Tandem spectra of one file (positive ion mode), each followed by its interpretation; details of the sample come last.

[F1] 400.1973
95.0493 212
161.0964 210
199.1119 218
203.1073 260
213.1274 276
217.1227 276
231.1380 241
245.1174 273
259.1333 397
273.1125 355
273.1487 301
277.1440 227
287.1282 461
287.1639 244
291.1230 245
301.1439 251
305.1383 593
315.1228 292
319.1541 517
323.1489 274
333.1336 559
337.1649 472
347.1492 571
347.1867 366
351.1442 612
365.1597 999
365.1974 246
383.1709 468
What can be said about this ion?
C19H30NO8+; most likely C19H26O8 as [M+NH4]+. No structure assigned. (p = 0.95). RT = 6.3 min.
Peaks: 383.1709 C19H27O8+ (NH3 lost); 365.1597 C19H25O7+ (H2O + NH3 lost); 351.1442 C18H23O7+ (CH7NO lost); 347.1492 C19H23O6+ (2 H2O + NH3 lost); 337.1649 C18H25O6+ (CH5NO2 lost); 333.1336 C18H21O6+ (CH9NO2 lost); 323.1489 C17H23O6+ (C2H7NO2 lost); 319.1541 C18H23O5+ (CH7NO3 lost); 315.1228 C18H19O5+ (CH11NO3 lost); 305.1383 C17H21O5+ (C2H9NO3 lost); 301.1439 C18H21O4+ (CH9NO4 lost); 291.1230 C16H19O5+ (C3H11NO3 lost); 287.1639 C18H23O3+ (CH7NO5 lost); 287.1282 C17H19O4+ (C2H11NO4 lost); 277.1440 C16H21O4+ (C3H9NO4 lost); 273.1487 C17H21O3+ (C2H9NO5 lost); 273.1125 C16H17O4+ (C3H13NO4 lost); 259.1333 C16H19O3+ (C3H11NO5 lost); 231.1380 C15H19O2+ (C4H11NO6 lost); 217.1227 C14H17O2+ (C5H13NO6 lost); 213.1274 C15H17O+ (C4H13NO7 lost); 203.1073 C13H15O2+ (C6H15NO6 lost); 199.1119 C14H15O+; 161.0964 C11H13O+; 95.0493 C6H7O+

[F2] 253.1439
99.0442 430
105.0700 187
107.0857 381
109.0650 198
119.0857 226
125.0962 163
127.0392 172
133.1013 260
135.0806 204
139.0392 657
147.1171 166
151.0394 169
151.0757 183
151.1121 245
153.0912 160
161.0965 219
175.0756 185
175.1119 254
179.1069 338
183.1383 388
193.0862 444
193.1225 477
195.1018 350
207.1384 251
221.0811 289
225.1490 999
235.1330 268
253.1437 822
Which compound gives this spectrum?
The ion is C14H21O4+. (p = 0.99). RT = 6.4 min.
Possible structures for C14H20O4 [M+H]+ (probability): Talaperoxide d, CC1(C)CCC(=O)C2(C)OOC3CC12CCC3=O, p=0.04; COC1=C(C)C(=O)C(C(=O)C(C)C)C(=O)C1(C)C, p=0.03; COC1=C(C)C(=O)C2(C)C(O)CCC(C)C2C1=O, p=0.03; none of these, p=0.90
Peaks: 253.1437 C14H21O4+ precursor; 235.1330 C14H19O3+ (H2O lost); 225.1490 C13H21O3+ (CO lost); 207.1384 C13H19O2+ (CH2O2 lost); 195.1018 C11H15O3+ (C3H6O lost); 193.1225 C12H17O2+ (C2H4O2 lost); 193.0862 C11H13O3+ (C3H8O lost); 183.1383 C11H19O2+ (C3H2O2 lost); 179.1069 C11H15O2+ (C3H6O2 lost); 175.1119 C12H15O+ (C2H6O3 lost); 175.0756 C11H11O2+ (C3H10O2 lost); 161.0965 C11H13O+ (C3H8O3 lost); 153.0912 C9H13O2+ (C5H8O2 lost); 151.1121 C10H15O+ (C4H6O3 lost); 151.0757 C9H11O2+ (C5H10O2 lost); 151.0394 C8H7O3+ (C6H14O lost); 147.1171 C11H15+ (C3H6O4 lost); 139.0392 C7H7O3+ (C7H14O lost); 135.0806 C9H11O+ (C5H10O3 lost); 133.1013 C10H13+ (C4H8O4 lost); 127.0392 C6H7O3+ (C8H14O lost); 125.0962 C8H13O+ (C6H8O3 lost); 119.0857 C9H11+ (C5H10O4 lost); 109.0650 C7H9O+ (C7H12O3 lost); 107.0857 C8H11+ (C6H10O4 lost); 105.0700 C8H9+ (C6H12O4 lost); 99.0442 C5H7O2+ (C9H14O2 lost)

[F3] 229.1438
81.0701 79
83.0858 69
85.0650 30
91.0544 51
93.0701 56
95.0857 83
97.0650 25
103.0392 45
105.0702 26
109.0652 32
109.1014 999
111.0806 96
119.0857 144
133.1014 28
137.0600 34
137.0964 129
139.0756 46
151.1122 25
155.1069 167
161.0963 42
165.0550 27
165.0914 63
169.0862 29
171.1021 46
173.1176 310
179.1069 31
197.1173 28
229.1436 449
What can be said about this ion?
C12H21O4+; most likely C12H20O4 as [M+H]+. No structure assigned. (p = 0.90). RT = 6.4 min.
Peaks: 229.1436 C12H21O4+ precursor; 173.1176 C9H17O3+ (C3H4O lost); 171.1021 C9H15O3+ (C3H6O lost); 165.0914 C10H13O2+ (C2H8O2 lost); 161.0963 C11H13O+ (CH8O3 lost); 155.1069 C9H15O2+ (C3H6O2 lost); 139.0756 C8H11O2+ (C4H10O2 lost); 137.0964 C9H13O+ (C3H8O3 lost); 119.0857 C9H11+ (C3H10O4 lost); 111.0806 C7H11O+ (C5H10O3 lost); 109.1014 C8H13+ (C4H8O4 lost); 103.0392 C4H7O3+ (C8H14O lost); 95.0857 C7H11+ (C5H10O4 lost); 93.0701 C7H9+ (C5H12O4 lost); 91.0544 C7H7+ (C5H14O4 lost); 83.0858 C6H11+ (C6H10O4 lost); 81.0701 C6H9+ (C6H12O4 lost)

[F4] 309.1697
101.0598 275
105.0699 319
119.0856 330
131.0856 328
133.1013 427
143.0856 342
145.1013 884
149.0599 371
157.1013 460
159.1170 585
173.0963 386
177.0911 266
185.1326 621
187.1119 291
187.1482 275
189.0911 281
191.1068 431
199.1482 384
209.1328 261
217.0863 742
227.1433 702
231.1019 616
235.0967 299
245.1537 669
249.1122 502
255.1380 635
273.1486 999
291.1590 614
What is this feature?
The ion is C17H25O5+. (p = 1.00). RT = 6.4 min.
Peaks: 291.1590 C17H23O4+ (H2O lost); 273.1486 C17H21O3+ (2 H2O lost); 255.1380 C17H19O2+ (3 H2O lost); 249.1122 C14H17O4+ (C3H8O lost); 245.1537 C16H21O2+ (CH2O2 + H2O lost); 235.0967 C13H15O4+ (C4H10O lost); 231.1019 C14H15O3+ (C3H10O2 lost); 227.1433 C16H19O+ (CH6O4 lost); 209.1328 C16H17+ (CH8O5 lost); 199.1482 C15H19+ (C2H6O5 lost); 191.1068 C12H15O2+ (C5H10O3 lost); 189.0911 C12H13O2+ (C5H12O3 lost); 187.1482 C14H19+ (C3H6O5 lost); 187.1119 C13H15O+ (C4H10O4 lost); 185.1326 C14H17+ (C3H8O5 lost); 177.0911 C11H13O2+ (C6H12O3 lost); 173.0963 C12H13O+ (C5H12O4 lost); 159.1170 C12H15+ (C5H10O5 lost); 157.1013 C12H13+ (C5H12O5 lost); 149.0599 C9H9O2+ (C8H16O3 lost); 143.0856 C11H11+ (C6H14O5 lost); 133.1013 C10H13+ (C7H12O5 lost); 131.0856 C10H11+ (C7H14O5 lost); 119.0856 C9H11+ (C8H14O5 lost); 105.0699 C8H9+; 101.0598 C5H9O2+

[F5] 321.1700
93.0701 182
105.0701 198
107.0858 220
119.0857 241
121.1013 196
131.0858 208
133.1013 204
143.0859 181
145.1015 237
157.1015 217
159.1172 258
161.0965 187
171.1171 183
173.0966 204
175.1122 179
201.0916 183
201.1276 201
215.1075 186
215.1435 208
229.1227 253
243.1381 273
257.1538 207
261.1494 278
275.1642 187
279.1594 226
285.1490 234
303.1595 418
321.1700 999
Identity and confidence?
C18H25O5+; most likely C18H24O5 as [M+H]+. No structure assigned. (p = 0.87). RT = 6.5 min.
Peaks: 321.1700 C18H25O5+ precursor; 303.1595 C18H23O4+ (H2O lost); 285.1490 C18H21O3+ (2 H2O lost); 279.1594 C16H23O4+ (C2H2O lost); 275.1642 C17H23O3+ (CH2O2 lost); 261.1494 C16H21O3+ (C2H4O2 lost); 257.1538 C17H21O2+ (CH2O2 + H2O lost); 243.1381 C16H19O2+ (C2H6O3 lost); 229.1227 C15H17O2+ (C3H8O3 lost); 215.1435 C15H19O+ (C3H6O4 lost); 215.1075 C14H15O2+ (C4H10O3 lost); 201.1276 C14H17O+ (C4H8O4 lost); 201.0916 C13H13O2+ (C5H12O3 lost); 175.1122 C12H15O+ (C6H10O4 lost); 173.0966 C12H13O+ (C6H12O4 lost); 171.1171 C13H15+ (C5H10O5 lost); 161.0965 C11H13O+ (C7H12O4 lost); 159.1172 C12H15+ (C6H10O5 lost); 157.1015 C12H13+ (C6H12O5 lost); 143.0859 C11H11+ (C7H14O5 lost); 133.1013 C10H13+ (C8H12O5 lost); 131.0858 C10H11+ (C8H14O5 lost); 121.1013 C9H13+; 119.0857 C9H11+; 107.0858 C8H11+; 105.0701 C8H9+; 93.0701 C7H9+

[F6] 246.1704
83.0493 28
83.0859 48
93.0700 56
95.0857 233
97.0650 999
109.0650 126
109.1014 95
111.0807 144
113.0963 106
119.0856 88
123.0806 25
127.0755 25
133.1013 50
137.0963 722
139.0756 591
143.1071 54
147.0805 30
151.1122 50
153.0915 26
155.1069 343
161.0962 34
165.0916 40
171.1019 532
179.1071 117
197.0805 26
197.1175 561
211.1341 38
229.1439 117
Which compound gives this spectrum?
The ion is C12H24NO4+. (p = 1.00). RT = 6.5 min.
Peaks: 229.1439 C12H21O4+ (NH3 lost); 197.1175 C11H17O3+ (CH7NO lost); 179.1071 C11H15O2+ (CH9NO2 lost); 171.1019 C9H15O3+ (C3H9NO lost); 165.0916 C10H13O2+ (C2H11NO2 lost); 155.1069 C9H15O2+ (C3H9NO2 lost); 151.1122 C10H15O+ (C2H9NO3 lost); 143.1071 C8H15O2+ (C4H9NO2 lost); 137.0963 C9H13O+ (C3H11NO3 lost); 133.1013 C10H13+ (C2H11NO4 lost); 119.0856 C9H11+ (C3H13NO4 lost); 113.0963 C7H13O+ (C5H11NO3 lost); 111.0807 C7H11O+ (C5H13NO3 lost); 109.1014 C8H13+ (C4H11NO4 lost); 109.0650 C7H9O+ (C5H15NO3 lost); 97.0650 C6H9O+ (C6H15NO3 lost); 95.0857 C7H11+ (C5H13NO4 lost); 93.0700 C7H9+ (C5H15NO4 lost); 83.0859 C6H11+ (C6H13NO4 lost)

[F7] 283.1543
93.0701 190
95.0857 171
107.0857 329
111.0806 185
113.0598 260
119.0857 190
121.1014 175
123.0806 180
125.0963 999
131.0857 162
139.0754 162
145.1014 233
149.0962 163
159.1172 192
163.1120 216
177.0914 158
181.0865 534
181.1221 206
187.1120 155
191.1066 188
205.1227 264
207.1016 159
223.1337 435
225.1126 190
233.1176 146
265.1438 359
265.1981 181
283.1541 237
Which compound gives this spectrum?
The ion is C15H23O5+. (p = 1.00). RT = 6.6 min.
Peaks: 283.1541 C15H23O5+ precursor; 265.1438 C15H21O4+ (H2O lost); 233.1176 C14H17O3+ (CH6O2 lost); 225.1126 C12H17O4+ (C3H6O lost); 223.1337 C13H19O3+ (C2H4O2 lost); 207.1016 C12H15O3+ (C3H8O2 lost); 205.1227 C13H17O2+ (C2H6O3 lost); 191.1066 C12H15O2+ (C3H8O3 lost); 187.1120 C13H15O+ (C2H8O4 lost); 181.1221 C11H17O2+ (C4H6O3 lost); 181.0865 C10H13O3+ (C5H10O2 lost); 177.0914 C11H13O2+ (C4H10O3 lost); 163.1120 C11H15O+ (C4H8O4 lost); 159.1172 C12H15+ (C3H8O5 lost); 149.0962 C10H13O+ (C5H10O4 lost); 139.0754 C8H11O2+ (C7H12O3 lost); 131.0857 C10H11+ (C5H12O5 lost); 125.0963 C8H13O+ (C7H10O4 lost); 123.0806 C8H11O+ (C7H12O4 lost); 121.1014 C9H13+ (C6H10O5 lost); 119.0857 C9H11+ (C6H12O5 lost); 113.0598 C6H9O2+ (C9H14O3 lost); 111.0806 C7H11O+ (C8H12O4 lost); 107.0857 C8H11+ (C7H12O5 lost); 95.0857 C7H11+ (C8H12O5 lost); 93.0701 C7H9+ (C8H14O5 lost)

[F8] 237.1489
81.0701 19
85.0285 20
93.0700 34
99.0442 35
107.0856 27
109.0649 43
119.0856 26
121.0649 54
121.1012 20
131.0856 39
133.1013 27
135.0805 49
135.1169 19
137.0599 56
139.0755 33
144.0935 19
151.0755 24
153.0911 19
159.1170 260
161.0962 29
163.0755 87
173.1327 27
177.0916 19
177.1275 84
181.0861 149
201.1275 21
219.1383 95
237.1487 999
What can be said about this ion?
C14H21O3+; most likely C14H20O3 as [M+H]+. No structure assigned. (p = 0.90). RT = 6.6 min.
Peaks: 237.1487 C14H21O3+ precursor; 219.1383 C14H19O2+ (H2O lost); 201.1275 C14H17O+ (2 H2O lost); 181.0861 C10H13O3+ (C4H8 lost); 177.1275 C12H17O+ (C2H4O2 lost); 177.0916 C11H13O2+ (C3H8O lost); 173.1327 C13H17+ (CH2O2 + H2O lost); 163.0755 C10H11O2+ (C4H10O lost); 161.0962 C11H13O+ (C3H8O2 lost); 159.1170 C12H15+ (C2H6O3 lost); 153.0911 C9H13O2+ (C5H8O lost); 151.0755 C9H11O2+ (C5H10O lost); 139.0755 C8H11O2+ (C6H10O lost); 137.0599 C8H9O2+ (C6H12O lost); 135.1169 C10H15+ (C4H6O3 lost); 135.0805 C9H11O+ (C5H10O2 lost); 133.1013 C10H13+ (C4H8O3 lost); 131.0856 C10H11+ (C4H10O3 lost); 121.1012 C9H13+ (C5H8O3 lost); 121.0649 C8H9O+ (C6H12O2 lost); 119.0856 C9H11+ (C5H10O3 lost); 109.0649 C7H9O+ (C7H12O2 lost); 107.0856 C8H11+ (C6H10O3 lost); 99.0442 C5H7O2+ (C9H14O lost); 93.0700 C7H9+ (C7H12O3 lost); 85.0285 C4H5O2+ (C10H16O lost); 81.0701 C6H9+ (C8H12O3 lost)

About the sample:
Source given for the study: environmental samples
MS platform: Q Exactive
Preparation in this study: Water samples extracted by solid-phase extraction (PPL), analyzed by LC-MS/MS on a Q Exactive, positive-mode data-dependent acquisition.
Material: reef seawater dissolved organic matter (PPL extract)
Extract: solid-phase extraction (PPL)
Setting: coral reef, Moorea
Study: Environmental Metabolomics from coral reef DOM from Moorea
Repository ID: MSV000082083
